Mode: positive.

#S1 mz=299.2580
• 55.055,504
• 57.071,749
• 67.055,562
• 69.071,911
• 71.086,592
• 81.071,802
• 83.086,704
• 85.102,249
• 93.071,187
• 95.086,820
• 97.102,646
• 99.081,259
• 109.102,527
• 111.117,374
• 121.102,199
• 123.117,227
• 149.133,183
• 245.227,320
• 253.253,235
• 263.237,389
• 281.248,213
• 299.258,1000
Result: Unassigned. It comes off at 187 s.

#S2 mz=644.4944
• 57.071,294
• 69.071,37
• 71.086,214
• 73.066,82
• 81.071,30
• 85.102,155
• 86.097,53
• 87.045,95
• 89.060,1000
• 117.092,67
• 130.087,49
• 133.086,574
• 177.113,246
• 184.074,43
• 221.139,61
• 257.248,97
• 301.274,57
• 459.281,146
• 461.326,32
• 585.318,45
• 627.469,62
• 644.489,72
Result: Ion formula C32H70NO11+; adduct and structure open. Class: Organooxygen compounds. Estimated probability 1.00. It comes off at 185 s.
Annotated peaks: 57.071 = C4H9+; 71.086 = C5H11+; 73.066 = C4H9O+; 85.102 = C6H13+; 87.045 = C4H7O2+; 89.060 = C4H9O2+; 117.092 = C6H13O2+; 133.086 = C6H13O3+; 177.113 = C8H17O4+; 221.139 = C10H21O5+; 459.281 = C20H43O11+

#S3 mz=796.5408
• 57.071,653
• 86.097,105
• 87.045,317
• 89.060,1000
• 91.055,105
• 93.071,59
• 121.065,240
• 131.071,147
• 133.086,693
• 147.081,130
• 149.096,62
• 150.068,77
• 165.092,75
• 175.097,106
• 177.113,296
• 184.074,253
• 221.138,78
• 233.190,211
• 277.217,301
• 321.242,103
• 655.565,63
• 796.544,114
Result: Likely formula C40H74O14 ([M+NH4]+, ion C40H78NO14+). Class: Benzene and substituted derivatives. Estimated probability 0.97. It comes off at 178 s.
Annotated peaks: 57.071 = C4H9+; 87.045 = C4H7O2+; 89.060 = C4H9O2+; 91.055 = C7H7+; 93.071 = C7H9+; 121.065 = C8H9O+; 131.071 = C6H11O3+; 133.086 = C6H13O3+; 147.081 = C10H11O+; 149.096 = C10H13O+; 165.092 = C10H13O2+; 175.097 = C8H15O4+; 177.113 = C8H17O4+; 184.074 = C9H12O4+•; 796.544 = C40H78NO14+ (precursor)
Structure candidates for C40H74O14 [M+NH4]+, most likely first: Triton X-100.13, CC(C)(C)CC(C)(C)c1ccc(OCCOCCOCCOCCOCCOCCOCCOCCOCCOCCOCCOCCOCCO)cc1: 0.48; CCCCCCCCc1ccc(OCCOCCOCCOCCOCCOCCOCCOCCOCCOCCOCCOCCOCCO)cc1: 0.15; none of these: 0.37

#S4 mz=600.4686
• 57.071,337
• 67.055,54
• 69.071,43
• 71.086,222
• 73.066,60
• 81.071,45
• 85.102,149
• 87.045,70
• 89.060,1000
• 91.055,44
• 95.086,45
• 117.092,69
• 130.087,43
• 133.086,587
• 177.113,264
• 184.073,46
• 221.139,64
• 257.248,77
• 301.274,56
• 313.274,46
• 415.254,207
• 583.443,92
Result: Polidocanol, C30H62O10, [M+NH4]+, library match (level 2). SMILES CCCCCCCCCCCCOCCOCCOCCOCCOCCOCCOCCOCCOCCO Chain isomers are possible. Compound class: Organic oxygen compounds / Organooxygen compounds. It comes off at 186 s.
Annotated peaks: 57.071 = C4H9+; 69.071 = C5H9+; 71.086 = C5H11+; 73.066 = C4H9O+; 85.102 = C6H13+; 87.045 = C4H7O2+; 89.060 = C4H9O2+; 117.092 = C6H13O2+; 133.086 = C6H13O3+; 177.113 = C8H17O4+; 221.139 = C10H21O5+; 257.248 = C16H33O2+

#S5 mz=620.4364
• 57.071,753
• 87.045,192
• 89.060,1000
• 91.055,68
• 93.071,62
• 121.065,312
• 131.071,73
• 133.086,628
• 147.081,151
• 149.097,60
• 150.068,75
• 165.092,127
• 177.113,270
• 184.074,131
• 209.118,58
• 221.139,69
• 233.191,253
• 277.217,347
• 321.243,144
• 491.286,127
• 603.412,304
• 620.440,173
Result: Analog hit: Nonoxynol-9 | CCCCCCCCCc1ccc(OCCOCCOCCOCCOCCOCCOCCOCCOCCO)cc1 | [M+NH4]+ | delta -14.0157 | -CH2. (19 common, 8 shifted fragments) So [M+NH4]+ of C32H58O10. Most simply one CH2 fewer (demethylated form or lower homolog), position undetermined. The formula is firmer than the structure. It comes off at 179 s.
Annotated peaks: 57.071 = C4H9+; 87.045 = C4H7O2+; 89.060 = C4H9O2+; 91.055 = C7H7+; 93.071 = C7H9+; 121.065 = C8H9O+; 131.071 = C6H11O3+; 133.086 = C6H13O3+; 147.081 = C10H11O+; 149.097 = C10H13O+; 165.092 = C10H13O2+; 177.113 = C8H17O4+; 209.118 = C12H17O3+; 221.139 = C10H21O5+; 233.191 = C16H25O+; 603.412 = C32H59O10+; 620.440 = C32H62NO10+ (precursor)

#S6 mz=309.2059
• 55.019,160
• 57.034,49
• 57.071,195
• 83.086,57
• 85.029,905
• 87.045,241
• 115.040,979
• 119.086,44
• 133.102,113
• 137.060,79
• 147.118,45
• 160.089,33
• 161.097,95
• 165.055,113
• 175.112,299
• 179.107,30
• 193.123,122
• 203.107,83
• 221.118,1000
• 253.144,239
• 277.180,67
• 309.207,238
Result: Likely formula C18H28O4 ([M+H]+, ion C18H29O4+). Estimated probability 0.83. It comes off at 181 s.
Annotated peaks: 55.019 = C3H3O+; 57.034 = C3H5O+; 57.071 = C4H9+; 83.086 = C6H11+; 85.029 = C4H5O2+; 87.045 = C4H7O2+; 115.040 = C5H7O3+; 119.086 = C9H11+; 133.102 = C10H13+; 137.060 = C8H9O2+; 147.118 = C11H15+; 161.097 = C11H13O+; 165.055 = C9H9O3+; 175.112 = C12H15O+; 193.123 = C12H17O2+; 221.118 = C13H17O3+; 309.207 = C18H29O4+ (precursor)

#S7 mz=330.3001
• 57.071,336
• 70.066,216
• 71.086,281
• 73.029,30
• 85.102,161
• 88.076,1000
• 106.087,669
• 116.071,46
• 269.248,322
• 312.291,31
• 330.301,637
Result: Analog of Lauryl diethanolamide (CCCCCCCCCCCC(=O)N(CCO)CCO); mass difference +42.0470, +C3H6. (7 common, 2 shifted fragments) Likely C19H39NO3, observed as [M+H]+. Probably C3H6 more (longer chain); the site is not known. The link is tentative. It comes off at 181 s.
Annotated peaks: 57.071 = C4H9+; 70.066 = C4H8N+; 71.086 = C5H11+; 73.029 = C3H5O2+; 85.102 = C6H13+; 88.076 = C4H10NO+; 106.087 = C4H12NO2+; 312.291 = C19H38NO2+; 330.301 = C19H40NO3+ (precursor)

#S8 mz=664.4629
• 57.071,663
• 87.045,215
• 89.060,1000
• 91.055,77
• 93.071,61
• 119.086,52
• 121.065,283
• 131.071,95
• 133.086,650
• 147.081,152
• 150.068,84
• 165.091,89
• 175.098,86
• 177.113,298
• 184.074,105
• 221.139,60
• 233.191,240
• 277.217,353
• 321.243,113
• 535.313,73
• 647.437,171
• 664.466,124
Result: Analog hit: Nonoxynol-9 | CCCCCCCCCc1ccc(OCCOCCOCCOCCOCCOCCOCCOCCOCCO)cc1 | [M+NH4]+ | delta +30.0106 | +CH2O. 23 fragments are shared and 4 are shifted. So [M+NH4]+ of C34H62O11. Treat the relationship as a lead only. It comes off at 179 s.
Annotated peaks: 57.071 = C4H9+; 87.045 = C4H7O2+; 89.060 = C4H9O2+; 91.055 = C7H7+; 93.071 = C7H9+; 119.086 = C9H11+; 121.065 = C8H9O+; 131.071 = C6H11O3+; 133.086 = C6H13O3+; 147.081 = C10H11O+; 165.091 = C10H13O2+; 175.098 = C8H15O4+; 177.113 = C8H17O4+; 664.466 = C34H66NO11+ (precursor)

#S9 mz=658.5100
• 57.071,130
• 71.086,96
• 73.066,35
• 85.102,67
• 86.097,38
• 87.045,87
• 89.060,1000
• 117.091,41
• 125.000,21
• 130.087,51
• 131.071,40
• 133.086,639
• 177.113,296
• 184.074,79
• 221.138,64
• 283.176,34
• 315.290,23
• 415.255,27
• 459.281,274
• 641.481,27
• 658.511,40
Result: Ion formula C33H72NO11+; adduct and structure open. Class: Organooxygen compounds. Estimated probability 0.97. It comes off at 189 s.
Annotated peaks: 57.071 = C4H9+; 71.086 = C5H11+; 85.102 = C6H13+; 87.045 = C4H7O2+; 89.060 = C4H9O2+; 117.091 = C6H13O2+; 133.086 = C6H13O3+; 177.113 = C8H17O4+; 658.511 = C33H72NO11+ (precursor)

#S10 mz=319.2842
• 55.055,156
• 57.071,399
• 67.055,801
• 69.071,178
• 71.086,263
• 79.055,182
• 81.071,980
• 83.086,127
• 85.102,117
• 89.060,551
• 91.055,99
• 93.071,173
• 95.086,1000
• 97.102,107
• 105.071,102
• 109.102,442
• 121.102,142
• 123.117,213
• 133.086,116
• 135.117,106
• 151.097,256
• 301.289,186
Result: Level 3: related to the [M+H]+ ion of Methyl heptadecanoate, CCCCCCCCCCCCCCCCC(=O)OC, with +H2O2 (+34.0055 Da). (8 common, 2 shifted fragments) So [M+H]+ of C18H38O4. The link is tentative. It comes off at 189 s.
Annotated peaks: 55.055 = C4H7+; 57.071 = C4H9+; 67.055 = C5H7+; 69.071 = C5H9+; 71.086 = C5H11+; 81.071 = C6H9+; 83.086 = C6H11+; 93.071 = C7H9+; 95.086 = C7H11+; 109.102 = C8H13+

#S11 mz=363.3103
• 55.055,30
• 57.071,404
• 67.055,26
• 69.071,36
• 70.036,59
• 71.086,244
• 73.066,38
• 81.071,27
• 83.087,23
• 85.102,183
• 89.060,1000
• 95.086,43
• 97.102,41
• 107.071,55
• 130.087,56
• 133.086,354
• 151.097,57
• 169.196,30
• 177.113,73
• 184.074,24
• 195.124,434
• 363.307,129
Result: C20H42O5, [M+H]+: 3,6,9,12-Tetraoxatetracosan-1-ol or an isomer (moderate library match). CCCCCCCCCCCCOCCOCCOCCOCCO The spectrum does not place double bonds or branches. It comes off at 189 s.
Annotated peaks: 55.055 = C4H7+; 57.071 = C4H9+; 69.071 = C5H9+; 71.086 = C5H11+; 73.066 = C4H9O+; 83.087 = C6H11+; 85.102 = C6H13+; 97.102 = C7H13+; 107.071 = C4H11O3+; 151.097 = C6H15O4+; 169.196 = C12H25+; 195.124 = C8H19O5+

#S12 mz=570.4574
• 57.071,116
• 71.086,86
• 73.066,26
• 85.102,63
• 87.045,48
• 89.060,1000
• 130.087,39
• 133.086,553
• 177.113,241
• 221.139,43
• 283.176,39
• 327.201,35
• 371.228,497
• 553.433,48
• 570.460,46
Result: Likely formula C29H60O9 ([M+NH4]+, ion C29H64NO9+). Class: Organooxygen compounds. Estimated probability 0.94. It comes off at 189 s.
Annotated peaks: 57.071 = C4H9+; 71.086 = C5H11+; 85.102 = C6H13+; 87.045 = C4H7O2+; 89.060 = C4H9O2+; 133.086 = C6H13O3+; 177.113 = C8H17O4+; 221.139 = C10H21O5+; 553.433 = C29H61O9+; 570.460 = C29H64NO9+ (precursor)
Structure candidates for C29H60O9 [M+NH4]+, most likely first: CCCCCCCCCCCC(C)OCCOCCOCCOCCOCCOCCOCCOCCO: 0.26; CCCCCCCCCCCCCOCCOCCOCCOCCOCCOCCOCCOCCO: 0.14; CCCCCCCCCCC(CC)OCCOCCOCCOCCOCCOCCOCCOCCO (in silico): 0.04; CCCCCCC(CCCCCC)OCCOCCOCCOCCOCCOCCOCCOCCO (in silico): 0.03; none of these: 0.53

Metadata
Species: Mus musculus
MS platform: Q Exactive Plus
Sample: method: C8 reverse phase, positive polarity, ddMS2, Q Exactive Plus; latitude and longitude as deposited: 35.19 N, 97.44 W; treatment: influenza A virus infection; health: influenza; material: lung tissue; extract: methanol-water then dichloromethane-methanol
Project: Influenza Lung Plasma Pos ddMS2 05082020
